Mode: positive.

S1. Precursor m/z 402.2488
[81.070 [13] [C6H9+] 83.049 [41] [C5H7O+] 85.029 [34] [C4H5O2+] 91.054 [11] [C7H7+] 93.070 [18] [C7H9+] 99.044 [30] [C5H7O2+] 101.060 [11] [C5H9O2+] 105.070 [17] [C8H9+] 107.086 [15] [C8H11+] 109.065 [13] [C7H9O+] 111.044 [35] [C6H7O2+] 119.086 [11] [C9H11+] 129.055 [21] [C6H9O3+] 131.086 [16] [C10H11+] 133.101 [70] 135.081 [12] [C9H11O+] 143.070 [23] [C7H11O3+] 145.101 [13] [C11H13+] 147.117 [62] [C11H15+] 149.096 [18] [C10H13O+] 151.112 [76] [C10H15O+] 159.117 [12] [C12H15+] 165.127 [12] [C11H17O+] 169.086 [16] [C9H13O3+] 175.112 [29] [C12H15O+] 187.112 [13] [C13H15O+] 193.122 [24] [C12H17O2+] 207.138 [32] [C13H19O2+ loss of C7H17NO5] 225.149 [67] [C13H21O3+ loss of C7H15NO4] 243.139 [12] 249.149 [30] 261.149 [15] 317.175 [15] [C19H25O4+ loss of CH11NO3] 321.170 [11] [C18H25O5+ loss of C2H11NO2] 353.197 [66] [C19H29O6+ loss of CH7NO] 385.223 [100] [C20H33O7+ loss of NH3]]
Result: Ion C20H36NO7+, likely [M+NH4]+ of C20H32O7; structure open. It comes off at 586 s.

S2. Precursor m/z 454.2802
[93.070 [3] 95.049 [4] [C6H7O+] 107.086 [2] 109.065 [3] 113.060 [4] [C6H9O2+] 121.065 [2] 131.086 [2] 133.101 [4] 135.081 [6] [C9H11O+] 139.076 [3] 147.117 [2] 149.096 [11] [C10H13O+] 151.112 [13] [C10H15O+] 153.091 [13] [C9H13O2+] 167.071 [12] [C9H11O3+] 167.107 [100] [C10H15O2+] 175.112 [3] 177.091 [4] [C11H13O2+] 181.086 [14] [C10H13O3+] 193.122 [7] [C12H17O2+] 195.102 [46] [C11H15O3+] 209.117 [25] [C12H17O3+] 213.112 [11] [C11H17O4+] 227.128 [96] [C12H19O4+] 387.217 [8] [C23H31O5+ loss of CH9NO2]]
Result: Ion C24H40NO7+, likely [M+NH4]+ of C24H36O7; structure open. It comes off at 588 s.

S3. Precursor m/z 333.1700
[93.070 [10] [C7H9+] 95.049 [69] [C6H7O+] 105.034 [10] [C7H5O+] 109.065 [10] [C7H9O+] 121.065 [77] [C8H9O+] 123.081 [20] [C8H11O+] 131.086 [11] [C10H11+] 145.101 [18] [C11H13+ loss of C8H12O5] 149.060 [63] [C9H9O2+ loss of C10H16O3] 150.063 [54] 159.081 [17] [C11H11O+ loss of C8H14O4] 171.081 [16] [C12H11O+ loss of C7H14O4] 173.096 [32] [C12H13O+ loss of C7H12O4] 175.076 [15] [C11H11O2+ loss of C8H14O3] 176.083 [39] [C11H12O2+•] 185.096 [14] [C13H13O+ loss of C6H12O4] 187.075 [13] [C12H11O2+ loss of C7H14O3] 195.117 [12] [C15H15+ loss of C4H10O5] 199.075 [21] [C13H11O2+ loss of C6H14O3] 199.112 [12] [C14H15O+ loss of C5H10O4] 201.091 [27] [C13H13O2+ loss of C6H12O3] 204.078 [18] [C12H12O3+•] 213.092 [14] [C14H13O2+ loss of C5H12O3] 213.127 [35] [C15H17O+ loss of C4H8O4] 223.112 [15] [C16H15O+ loss of C3H10O4] 227.143 [23] [C16H19O+ loss of C3H6O4] 232.073 [40] [C13H12O4+•] 237.128 [16] [C17H17O+ loss of C2H8O4] 241.122 [77] [C16H17O2+ loss of C3H8O3] 245.081 [11] [C14H13O4+ loss of C5H12O] 255.138 [79] [C17H19O2+ loss of C2H6O3] 259.097 [11] [C15H15O4+ loss of C4H10O] 264.099 [68] [C14H16O5+•] 283.133 [89] [C18H19O3+ loss of CH6O2] 301.144 [23] [C18H21O4+ loss of CH4O] 315.159 [100] [C19H23O4+ loss of H2O]]
Result: The ion is C19H25O5+. It comes off at 589 s.

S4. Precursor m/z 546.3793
[79.054 [7] [C6H7+] 81.070 [7] [C6H9+] 91.054 [9] [C7H7+] 93.070 [7] [C7H9+] 95.049 [5] [C6H7O+] 95.086 [8] [C7H11+] 100.112 [6] [C6H14N+] 105.070 [7] [C8H9+] 107.086 [9] [C8H11+] 109.065 [6] [C7H9O+] 109.101 [5] [C8H13+] 119.086 [7] [C9H11+] 121.065 [6] [C8H9O+] 121.101 [6] [C9H13+] 123.026 [4] 131.086 [27] [C10H11+] 133.101 [7] 135.080 [5] [C9H11O+] 144.102 [6] [C7H14NO2+] 145.101 [14] [C11H13+] 147.081 [4] [C10H11O+] 147.117 [4] [C11H15+] 149.096 [21] [C10H13O+] 151.112 [5] [C10H15O+] 157.102 [4] [C12H13+] 163.112 [8] [C11H15O+] 167.107 [6] [C10H15O2+] 191.107 [13] [C12H15O2+] 193.123 [4] [C12H17O2+] 205.123 [12] [C13H17O2+] 209.117 [12] [C12H17O3+] 223.133 [34] [C13H19O3+] 236.149 [8] [C10H22NO5+] 255.104 [6] [C19H13N+•] 285.243 [12] [C17H33O3+] 546.379 [100] [C32H52NO6+ precursor]]
Result: Fragments are those of a lyso-DGTS or lyso-DGTA betaine lipid. Mass fits LDGTS 22:6, C32H51NO6, as [M+H]+. It comes off at 589 s.

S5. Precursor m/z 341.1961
[85.029 [6] [C4H5O2+] 113.023 [9] [C5H5O3+] 115.039 [2] 127.075 [3] 141.091 [4] [C8H13O2+] 145.050 [5] [C6H9O4+ loss of C12H20O2] 179.107 [3] 197.154 [15] [C12H21O2+ loss of C6H8O4] 207.102 [100] [C12H15O3+ loss of C6H14O3] 235.097 [42] 253.107 [11] [C13H17O5+ loss of C5H12O] 267.123 [27] [C14H19O5+ loss of C4H10O]]
Result: Ion C18H29O6+, likely [M+H]+ of C18H28O6; structure open. It comes off at 590 s.

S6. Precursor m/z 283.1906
[81.070 [5] [C6H9+] 83.086 [3] 93.070 [5] [C7H9+ loss of C9H18O4] 95.086 [18] [C7H11+ loss of C9H16O4] 97.101 [7] [C7H13+ loss of C9H14O4] 107.086 [10] [C8H11+ loss of C8H16O4] 109.065 [3] 109.101 [12] [C8H13+ loss of C8H14O4] 111.044 [16] [C6H7O2+ loss of C10H20O2] 111.081 [4] 121.101 [12] [C9H13+ loss of C7H14O4] 123.080 [8] [C8H11O+ loss of C8H16O3] 123.117 [2] 125.060 [20] [C7H9O2+ loss of C9H18O2] 125.096 [2] 127.075 [5] [C7H11O2+ loss of C9H16O2] 131.086 [3] 135.080 [6] [C9H11O+ loss of C7H16O3] 135.117 [6] [C10H15+ loss of C6H12O4] 137.096 [3] 139.075 [4] 145.101 [7] [C11H13+ loss of C5H14O4] 147.117 [4] 149.096 [7] [C10H13O+ loss of C6H14O3] 149.133 [6] [C11H17+ loss of C5H10O4] 153.091 [3] 159.117 [3] 163.112 [5] [C11H15O+ loss of C5H12O3] 167.107 [4] 177.164 [29] [C13H21+ loss of C3H6O4] 181.122 [3] 187.148 [17] [C14H19+ loss of C2H8O4] 205.159 [59] [C14H21O+ loss of C2H6O3] 223.169 [100] [C14H23O2+ loss of C2H4O2] 251.164 [62] [C15H23O3+ loss of CH4O] 269.175 [93] [C15H25O4+ loss of CH2]]
Result: Ion C16H27O4+, likely [M+H]+ of C16H26O4; structure open. It comes off at 591 s.

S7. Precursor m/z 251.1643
[79.054 [6] [C6H7+ loss of C9H16O3] 81.070 [7] [C6H9+ loss of C9H14O3] 83.049 [7] [C5H7O+ loss of C10H16O2] 93.070 [10] [C7H9+ loss of C8H14O3] 95.086 [15] [C7H11+ loss of C8H12O3] 97.101 [5] [C7H13+ loss of C8H10O3] 107.086 [20] [C8H11+ loss of C7H12O3] 109.065 [5] [C7H9O+ loss of C8H14O2] 109.101 [7] [C8H13+ loss of C7H10O3] 111.044 [13] [C6H7O2+ loss of C9H16O] 119.086 [5] [C9H11+ loss of C6H12O3] 121.101 [23] [C9H13+ loss of C6H10O3] 123.080 [10] [C8H11O+ loss of C7H12O2] 125.060 [10] [C7H9O2+ loss of C8H14O] 131.086 [9] [C10H11+ loss of C5H12O3] 133.101 [5] 135.081 [18] [C9H11O+ loss of C6H12O2] 135.117 [9] [C10H15+ loss of C5H8O3] 145.101 [9] [C11H13+ loss of C4H10O3] 149.096 [21] [C10H13O+ loss of C5H10O2] 149.133 [6] [C11H17+ loss of C4H6O3] 159.117 [8] [C12H15+ loss of C3H8O3] 163.112 [7] [C11H15O+ loss of C4H8O2] 163.148 [20] [C12H19+ loss of C3H4O3] 173.133 [16] [C13H17+ loss of C2H6O3] 177.091 [8] [C11H13O2+ loss of C4H10O] 177.128 [5] [C12H17O+ loss of C3H6O2] 177.164 [14] [C13H21+ loss of C2H2O3] 187.148 [10] [C14H19+ loss of CH2O2 + H2O] 191.143 [72] [C13H19O+ loss of C2H4O2] 205.159 [25] [C14H21O+ loss of CH2O2] 209.117 [5] [C12H17O3+ loss of C3H6] 219.102 [6] 219.138 [100] [C14H19O2+ loss of CH4O] 223.169 [25] [C14H23O2+ loss of CO] 251.164 [23] [C15H23O3+ precursor]]
Result: The ion is C15H23O3+. Co-elutes with S6, which gives this ion as a fragment: possibly formed in the source. It comes off at 591 s.

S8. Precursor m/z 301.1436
[91.054 [5] [C7H7+] 93.070 [7] [C7H9+] 95.049 [48] [C6H7O+] 121.065 [100] [C8H9O+ loss of C10H12O3] 131.086 [6] [C10H11+ loss of C8H10O4] 143.086 [5] [C11H11+ loss of C7H10O4] 145.065 [6] [C10H9O+ loss of C8H12O3] 145.101 [6] [C11H13+ loss of C7H8O4] 149.060 [4] 155.086 [4] 159.081 [9] [C11H11O+ loss of C7H10O3] 171.081 [10] [C12H11O+ loss of C6H10O3] 173.096 [6] [C12H13O+ loss of C6H8O3] 175.075 [16] [C11H11O2+ loss of C7H10O2] 185.096 [7] [C13H13O+ loss of C5H8O3] 187.075 [8] [C12H11O2+ loss of C6H10O2] 195.117 [5] [C15H15+ loss of C3H6O4] 197.096 [4] 199.075 [10] [C13H11O2+ loss of C5H10O2] 199.112 [7] [C14H15O+ loss of C4H6O3] 201.091 [6] [C13H13O2+ loss of C5H8O2] 213.092 [7] [C14H13O2+ loss of C4H8O2] 213.127 [12] [C15H17O+ loss of C3H4O3] 217.086 [4] [C13H13O3+ loss of C5H8O] 223.112 [5] [C16H15O+ loss of C2H6O3] 227.143 [8] [C16H19O+ loss of C2H2O3] 231.065 [10] [C13H11O4+ loss of C5H10] 233.081 [12] [C13H13O4+ loss of C5H8] 237.127 [4] 241.122 [42] [C16H17O2+ loss of C2H4O2] 245.081 [14] [C14H13O4+ loss of C4H8] 247.096 [5] [C14H15O4+ loss of C4H6] 255.138 [25] [C17H19O2+ loss of CH2O2] 273.148 [21] [C17H21O3+ loss of CO] 283.133 [7] [C18H19O3+ loss of H2O] 301.144 [91] [C18H21O4+ precursor]]
Result: The ion is C18H21O4+. It comes off at 593 s.

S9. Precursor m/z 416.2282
[93.072 [15] 101.062 [28] 113.062 [18] 129.057 [27] 131.088 [23] 133.103 [55] 145.104 [23] 147.119 [49] 151.114 [45] 157.050 [66] [C7H9O4+] 175.112 [35] [C12H15O+] 187.112 [22] [C13H15O+] 193.125 [22] 207.138 [31] [C13H19O2+] 215.107 [18] [C14H15O2+] 219.138 [17] [C14H19O2+ loss of C6H15NO6] 223.133 [18] [C13H19O3+ loss of C7H15NO5] 225.148 [50] [C13H21O3+ loss of C7H13NO5] 229.070 [17] [C10H13O6+ loss of C10H21NO2] 229.122 [19] 235.132 [17] [C14H19O3+ loss of C6H15NO5] 239.107 [18] 247.133 [22] 249.149 [48] [C15H21O3+ loss of C5H13NO5] 257.117 [25] 261.148 [17] 271.133 [20] [C17H19O3+ loss of C3H15NO5] 275.128 [30] 289.144 [25] [C17H21O4+ loss of C3H13NO4] 299.128 [20] [C18H19O4+ loss of C2H15NO4] 307.154 [43] [C17H23O5+ loss of C3H11NO3] 317.139 [24] [C18H21O5+ loss of C2H13NO3] 335.149 [21] [C18H23O6+ loss of C2H11NO2] 349.165 [32] [C19H25O6+ loss of CH9NO2] 367.175 [87] [C19H27O7+ loss of CH7NO] 399.201 [100] [C20H31O8+ loss of NH3]]
Result: The ion is C20H34NO8+. It comes off at 594 s.

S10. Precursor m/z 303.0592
[79.054 [6] [C6H7+] 81.070 [3] 91.054 [6] [C7H7+] 93.070 [10] [C7H9+] 95.049 [2] 95.086 [3] 105.070 [9] [C8H9+ loss of C5H11BrO3] 107.049 [6] [C7H7O+ loss of C6H13BrO2] 107.086 [15] [C8H11+ loss of C5H9BrO3] 109.065 [3] 117.070 [4] 119.086 [5] [C9H11+ loss of C4H9BrO3] 121.065 [11] [C8H9O+ loss of C5H11BrO2] 121.101 [18] [C9H13+ loss of C4H7BrO3] 131.086 [100] [C10H11+ loss of C3H9BrO3] 135.080 [3] 135.117 [5] [C10H15+ loss of C3H5BrO3] 145.101 [65] [C11H13+ loss of C2H7BrO3] 147.080 [5] [C10H11O+ loss of C3H9BrO2] 147.117 [3] 149.061 [2] 149.096 [79] [C10H13O+ loss of C3H7BrO2] 163.112 [33] [C11H15O+ loss of C2H5BrO2] 167.070 [6] [C9H11O3+ loss of C4H9Br] 169.086 [7] [C9H13O3+ loss of C4H7Br] 170.089 [8] 173.096 [5] [C12H13O+ loss of CH7BrO2] 179.107 [3] 181.122 [2] 191.107 [36] [C12H15O2+ loss of CH5BrO] 205.122 [30] [C13H17O2+ loss of H3BrO] 223.133 [68] [C13H19O3+ loss of HBr] 229.022 [5] [C10H14BrO+ loss of C3H6O2] 285.243 [4] 303.060 [2] [C13H20BrO3+ precursor]]
Result: Ion C13H20BrO3+, likely [M+H]+ of C13H19BrO3; structure open. It comes off at 594 s.

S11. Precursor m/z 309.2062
[81.070 [10] [C6H9+] 83.086 [10] [C6H11+] 95.086 [8] [C7H11+] 107.086 [9] [C8H11+] 109.065 [8] [C7H9O+] 115.039 [69] [C5H7O3+ loss of C13H22O] 119.086 [13] [C9H11+ loss of C9H18O4] 121.101 [7] [C9H13+ loss of C9H16O4] 123.044 [12] [C7H7O2+ loss of C11H22O2] 123.080 [7] [C8H11O+ loss of C10H18O3] 133.101 [25] 137.060 [75] [C8H9O2+ loss of C10H20O2] 137.096 [8] [C9H13O+ loss of C9H16O3] 147.117 [11] [C11H15+ loss of C7H14O4] 151.112 [14] [C10H15O+ loss of C8H14O3] 153.055 [10] [C8H9O3+ loss of C10H20O] 161.096 [12] [C11H13O+ loss of C7H16O3] 165.055 [38] [C9H9O3+ loss of C9H20O] 175.112 [20] [C12H15O+ loss of C6H14O3] 177.128 [7] [C12H17O+ loss of C6H12O3] 179.107 [30] [C11H15O2+ loss of C7H14O2] 193.122 [100] [C12H17O2+ loss of C6H12O2] 197.081 [21] [C10H13O4+ loss of C8H16] 207.138 [9] [C13H19O2+ loss of C5H10O2] 217.123 [8] 221.117 [51] [C13H17O3+ loss of C5H12O] 221.189 [7] [C15H25O+ loss of C3H4O3] 225.148 [16] [C13H21O3+ loss of C5H8O] 231.174 [7] [C16H23O+ loss of C2H6O3] 239.128 [13] [C13H19O4+ loss of C5H10] 249.185 [31] [C16H25O2+ loss of C2H4O2] 253.144 [34] [C14H21O4+ loss of C4H8] 277.180 [42] [C17H25O3+ loss of CH4O] 281.211 [65] [C17H29O3+ loss of CO] 295.191 [8] [C17H27O4+ loss of CH2] 309.208 [19] [C18H29O4+ precursor]]
Result: The ion is C18H29O4+. It comes off at 595 s.

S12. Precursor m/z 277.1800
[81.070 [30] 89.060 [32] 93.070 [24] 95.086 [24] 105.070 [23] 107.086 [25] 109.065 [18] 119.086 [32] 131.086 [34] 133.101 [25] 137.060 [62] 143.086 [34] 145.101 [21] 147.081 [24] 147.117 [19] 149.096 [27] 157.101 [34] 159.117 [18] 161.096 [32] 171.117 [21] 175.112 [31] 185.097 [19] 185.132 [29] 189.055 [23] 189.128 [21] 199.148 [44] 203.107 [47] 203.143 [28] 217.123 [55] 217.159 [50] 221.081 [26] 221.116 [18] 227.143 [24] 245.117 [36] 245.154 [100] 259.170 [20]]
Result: No annotation. It comes off at 595 s.

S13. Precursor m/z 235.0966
[91.054 [7] [C7H7+ loss of C6H8O4] 105.070 [3] 109.065 [4] 119.086 [13] [C9H11+ loss of C4H4O4] 129.070 [2] [C10H9+ loss of C3H6O4] 147.081 [38] [C10H11O+ loss of C3H4O3] 165.091 [17] [C10H13O2+ loss of C3H2O2] 175.075 [100] [C11H11O2+ loss of C2H4O2] 176.083 [3] 179.107 [3] 191.107 [7] 207.102 [29] [C12H15O3+ loss of CO] 235.096 [5] [C13H15O4+ precursor]]
Result: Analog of 5-Methylmellein (Cc1ccc(O)c2c1CC(C)OC2=O); mass difference +42.0106, +C2H2O. That gives C13H14O4 ([M+H]+). Most simply an acetyl group added, position undetermined. Treat the relationship as a lead only. It comes off at 596 s.

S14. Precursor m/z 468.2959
[81.070 [5] [C6H9+] 91.054 [5] [C7H7+] 93.070 [8] [C7H9+] 105.070 [7] [C8H9+] 107.086 [15] [C8H11+] 109.101 [5] [C8H13+] 119.086 [8] [C9H11+] 121.065 [7] [C8H9O+] 121.101 [10] [C9H13+] 131.086 [34] [C10H11+] 133.101 [11] 135.081 [8] [C9H11O+] 135.117 [7] [C10H15+] 139.075 [5] [C8H11O2+] 145.101 [24] [C11H13+] 147.117 [9] [C11H15+] 149.096 [76] [C10H13O+] 151.112 [10] [C10H15O+] 153.091 [18] [C9H13O2+] 163.112 [30] [C11H15O+] 167.107 [100] [C10H15O2+] 179.107 [12] [C11H15O2+] 181.122 [5] [C11H17O2+] 191.107 [43] [C12H15O2+] 193.123 [6] [C12H17O2+] 195.138 [7] [C12H19O2+] 197.117 [8] [C11H17O3+] 205.123 [20] [C13H17O2+] 209.117 [28] [C12H17O3+] 209.153 [10] [C13H21O2+] 223.133 [84] [C13H19O3+] 227.128 [21] [C12H19O4+] 235.169 [7] [C15H23O2+] 241.144 [49] [C13H21O4+] 253.180 [6] [C15H25O3+] 433.262 [5]]
Result: Ion C25H42NO7+, likely [M+NH4]+ of C25H38O7; structure open. It comes off at 596 s.

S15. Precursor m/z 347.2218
[79.054 [14] [C6H7+] 81.070 [20] [C6H9+] 85.065 [24] [C5H9O+] 91.054 [22] [C7H7+] 93.070 [21] [C7H9+] 95.049 [46] [C6H7O+] 95.086 [21] [C7H11+] 97.065 [12] [C6H9O+] 105.070 [18] [C8H9+] 107.086 [17] [C8H11+] 109.065 [47] [C7H9O+] 113.060 [100] [C6H9O2+] 117.070 [20] [C9H9+] 119.086 [19] [C9H11+] 123.081 [21] [C8H11O+] 129.070 [11] [C10H9+] 131.086 [19] [C10H11+] 133.101 [12] 135.081 [15] [C9H11O+] 141.070 [13] [C11H9+] 143.086 [17] [C11H11+] 145.101 [23] [C11H13+] 147.081 [12] [C10H11O+] 149.096 [16] [C10H13O+ loss of C11H18O3] 157.101 [15] [C12H13+ loss of C9H18O4] 159.117 [14] [C12H15+ loss of C9H16O4] 161.096 [13] [C11H13O+ loss of C10H18O3] 169.101 [21] [C13H13+ loss of C8H18O4] 171.117 [13] [C13H15+ loss of C8H16O4] 183.117 [11] [C14H15+ loss of C7H16O4] 185.096 [13] [C13H13O+ loss of C8H18O3] 187.112 [20] [C13H15O+ loss of C8H16O3] 213.128 [12] [C15H17O+ loss of C6H14O3] 315.196 [12] [C20H27O3+ loss of CH4O] 329.211 [13] [C21H29O3+ loss of H2O] 347.223 [13] [C21H31O4+ precursor]]
Result: Ion C21H31O4+, likely [M+H]+ of C21H30O4; structure open. It comes off at 597 s.

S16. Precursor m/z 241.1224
[85.029 [3] 141.091 [7] [C8H13O2+ loss of C8H4] 143.085 [3] 149.096 [3] 153.091 [6] [C9H13O2+ loss of C7H4] 167.107 [4] 171.117 [4] 181.101 [3] 183.080 [2] 184.088 [2] 185.117 [8] 197.096 [10] [C14H13O+ loss of C2H4O] 198.104 [21] [C14H14O+•] 199.112 [100] [C14H15O+ loss of C2H2O] 213.127 [24] [C15H17O+ loss of CO] 226.099 [9] 241.122 [43] [C16H17O2+ precursor]]
Result: The ion is C16H17O2+. It comes off at 597 s.

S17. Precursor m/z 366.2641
[79.054 [11] [C6H7+] 81.070 [13] [C6H9+] 91.054 [17] [C7H7+] 93.070 [13] [C7H9+] 97.065 [24] [C6H9O+] 105.070 [20] [C8H9+] 107.085 [9] [C8H11+] 117.070 [21] [C9H9+] 119.086 [15] [C9H11+] 129.070 [16] [C10H9+] 131.086 [27] [C10H11+] 133.101 [11] 141.070 [19] [C11H9+] 143.086 [24] [C11H11+] 145.101 [85] [C11H13+] 149.096 [10] [C10H13O+] 155.085 [12] [C12H11+] 157.101 [20] [C12H13+] 159.081 [10] [C11H11O+] 159.117 [46] [C12H15+] 169.101 [61] [C13H13+ loss of C8H23NO4] 171.117 [12] [C13H15+ loss of C8H21NO4] 183.117 [29] [C14H15+ loss of C7H21NO4] 185.096 [23] [C13H13O+ loss of C8H23NO3] 185.132 [16] [C14H17+ loss of C7H19NO4] 187.112 [94] [C13H15O+ loss of C8H21NO3] 197.132 [11] [C15H17+ loss of C6H19NO4] 201.127 [20] [C14H17O+ loss of C7H19NO3] 203.143 [11] [C14H19O+ loss of C7H17NO3] 211.112 [19] 219.138 [100] [C14H19O2+ loss of C7H17NO2] 229.122 [28] 239.180 [10] [C18H23+ loss of C3H13NO4] 281.190 [15] [C20H25O+ loss of CH11NO3] 299.200 [15] [C20H27O2+ loss of CH9NO2] 313.216 [11] [C21H29O2+ loss of 2 H2O + NH3]]
Result: The ion is C21H36NO4+. It comes off at 597 s.

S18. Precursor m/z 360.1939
[83.086 [27] [C6H11+] 95.086 [28] [C7H11+] 107.086 [73] [C8H11+] 109.101 [24] [C8H13+] 119.086 [18] [C9H11+] 121.101 [31] [C9H13+] 131.086 [15] [C10H11+] 133.101 [29] 135.081 [42] [C9H11O+] 145.102 [15] [C11H13+] 149.096 [39] [C10H13O+] 153.091 [18] [C9H13O2+] 159.117 [35] [C12H15+] 161.133 [27] [C12H17+ loss of C6H14ClNO4] 165.091 [25] [C10H13O2+ loss of C8H18ClNO2] 173.132 [16] [C13H17+ loss of C5H14ClNO4] 179.107 [19] [C11H15O2+ loss of C7H16ClNO2] 187.112 [54] [C13H15O+ loss of C5H16ClNO3] 201.128 [15] 205.123 [81] 207.138 [52] [C13H19O2+ loss of C5H12ClNO2] 215.107 [18] 215.179 [18] [C16H23+ loss of C2H8ClNO4] 225.165 [19] [C17H21+ loss of CH10ClNO4] 233.117 [62] 243.175 [70] [C17H23O+ loss of CH8ClNO3] 251.127 [44] 261.185 [45] [C17H25O2+ loss of CH6ClNO2] 271.170 [100] 279.153 [19] 289.180 [59] 297.159 [30] 307.147 [21] [C18H24ClO2+ loss of 2 H2O + NH3] 307.191 [36] 325.155 [73] 343.166 [86]]
Result: The ion is C18H31ClNO4+. It comes off at 598 s.

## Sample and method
Source given for the study: Ocean Environmental Samples
Instrument: Q Exactive
This injection: setting: ocean, CCE P2107 cruise; method: Q Exactive
Project: 220420 CCEP2107JA EnvMetabOrbi
MassIVE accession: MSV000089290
